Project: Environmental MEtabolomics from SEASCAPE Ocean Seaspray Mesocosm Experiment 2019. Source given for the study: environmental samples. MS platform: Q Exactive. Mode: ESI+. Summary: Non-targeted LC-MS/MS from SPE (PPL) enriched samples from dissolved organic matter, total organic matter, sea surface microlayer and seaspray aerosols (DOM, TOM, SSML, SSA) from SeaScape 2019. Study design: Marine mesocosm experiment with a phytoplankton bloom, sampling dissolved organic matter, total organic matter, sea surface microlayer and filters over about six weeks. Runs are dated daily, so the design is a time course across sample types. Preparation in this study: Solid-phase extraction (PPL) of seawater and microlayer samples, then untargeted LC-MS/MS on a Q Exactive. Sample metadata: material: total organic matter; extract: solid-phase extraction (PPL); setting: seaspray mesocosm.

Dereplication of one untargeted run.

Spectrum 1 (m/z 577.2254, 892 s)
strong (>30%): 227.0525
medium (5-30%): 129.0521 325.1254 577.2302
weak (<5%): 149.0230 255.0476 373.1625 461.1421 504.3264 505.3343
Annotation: Ion C27H38NaO12+, likely [M+Na]+ of C27H38O12; structure open.
Fragment ions: m/z 129.0521 C4H10NaO3+ | m/z 227.0525 C8H12NaO6+ | m/z 325.1254 C14H22NaO7+ | m/z 577.2302 C27H38NaO12+ (precursor)

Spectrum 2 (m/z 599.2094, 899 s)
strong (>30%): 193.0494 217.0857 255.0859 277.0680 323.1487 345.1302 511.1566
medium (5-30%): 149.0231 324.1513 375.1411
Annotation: Ion C29H36NaO12+, likely [M+Na]+ of C29H36O12; structure open.
Fragment ions: m/z 149.0231 C8H5O3+ | m/z 193.0494 C10H9O4+ | m/z 217.0857 C13H13O3+ | m/z 255.0859 C12H15O6+ | m/z 277.0680 C12H14NaO6+ | m/z 323.1487 C17H23O6+ | m/z 345.1302 C17H22NaO6+ | m/z 375.1411 C18H24NaO7+ | m/z 511.1566 C25H28NaO10+
Candidates for C29H36O12 [M+Na]+, with the chance of each: CC(C)(COC(=O)c1ccc(C(=O)OCCOCCO)cc1)COC(=O)c1ccc(C(=O)OCCOCCO)cc1 (in silico) 16% | none of these 84%

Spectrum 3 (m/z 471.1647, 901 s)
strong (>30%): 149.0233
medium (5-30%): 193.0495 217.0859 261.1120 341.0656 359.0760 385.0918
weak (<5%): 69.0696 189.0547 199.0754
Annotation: Tentative composition C25H27O9+. This ion alone may not settle the call.
Fragment ions: m/z 69.0696 C5H9+ | m/z 149.0233 C8H5O3+ | m/z 189.0547 C11H9O3+ | m/z 193.0495 C10H9O4+ | m/z 199.0754 C13H11O2+ | m/z 217.0859 C13H13O3+ | m/z 261.1120 C15H17O4+ | m/z 341.0656 C18H13O7+ | m/z 359.0760 C18H15O8+ | m/z 385.0918 C20H17O8+

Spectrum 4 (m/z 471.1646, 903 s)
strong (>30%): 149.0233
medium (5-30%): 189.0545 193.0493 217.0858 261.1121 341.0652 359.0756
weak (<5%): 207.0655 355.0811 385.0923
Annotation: Tentative composition C25H27O9+. This ion alone may not settle the call.
Fragment ions: m/z 149.0233 C8H5O3+ | m/z 189.0545 C11H9O3+ | m/z 193.0493 C10H9O4+ | m/z 207.0655 C11H11O4+ | m/z 217.0858 C13H13O3+ | m/z 261.1121 C15H17O4+ | m/z 341.0652 C18H13O7+ | m/z 355.0811 C19H15O7+ | m/z 359.0756 C18H15O8+ | m/z 385.0923 C20H17O8+

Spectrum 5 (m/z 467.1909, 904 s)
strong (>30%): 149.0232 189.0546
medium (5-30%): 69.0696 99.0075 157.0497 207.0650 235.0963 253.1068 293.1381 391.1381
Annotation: Composition C23H31O10+; not identified further.
Fragment ions: m/z 69.0696 C5H9+ | m/z 99.0075 C4H3O3+ | m/z 149.0232 C8H5O3+ | m/z 157.0497 C7H9O4+ | m/z 189.0546 C11H9O3+ | m/z 207.0650 C11H11O4+ | m/z 235.0963 C13H15O4+ | m/z 253.1068 C13H17O5+ | m/z 293.1381 C16H21O5+ | m/z 391.1381 C20H23O8+

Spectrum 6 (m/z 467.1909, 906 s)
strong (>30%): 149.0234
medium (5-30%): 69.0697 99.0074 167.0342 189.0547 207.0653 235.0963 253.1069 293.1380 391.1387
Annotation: Composition C23H31O10+; not identified further.
Fragment ions: m/z 69.0697 C5H9+ | m/z 99.0074 C4H3O3+ | m/z 149.0234 C8H5O3+ | m/z 167.0342 C8H7O4+ | m/z 189.0547 C11H9O3+ | m/z 207.0653 C11H11O4+ | m/z 235.0963 C13H15O4+ | m/z 253.1069 C13H17O5+ | m/z 293.1380 C16H21O5+ | m/z 391.1387 C20H23O8+

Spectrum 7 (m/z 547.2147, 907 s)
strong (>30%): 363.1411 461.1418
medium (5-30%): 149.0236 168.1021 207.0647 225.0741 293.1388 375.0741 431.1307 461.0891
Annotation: Ion C26H36NaO11+, likely [M+Na]+ of C26H36O11; structure open.
Fragment ions: m/z 149.0236 C8H5O3+ | m/z 207.0647 C11H11O4+ | m/z 225.0741 C9H14NaO5+ | m/z 293.1388 C16H21O5+ | m/z 363.1411 C17H24NaO7+ | m/z 431.1307 C20H24NaO9+ | m/z 461.1418 C21H26NaO10+

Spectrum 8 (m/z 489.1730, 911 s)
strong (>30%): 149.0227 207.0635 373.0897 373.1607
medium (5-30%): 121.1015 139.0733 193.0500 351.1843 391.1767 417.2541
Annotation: Ion C23H30NaO10+, likely [M+Na]+ of C23H30O10; structure open.
Fragment ions: m/z 121.1015 C9H13+ | m/z 139.0733 C6H12NaO2+ | m/z 149.0227 C8H5O3+ | m/z 193.0500 C10H9O4+ | m/z 207.0635 C9H12NaO4+ | m/z 373.0897 C17H18NaO8+
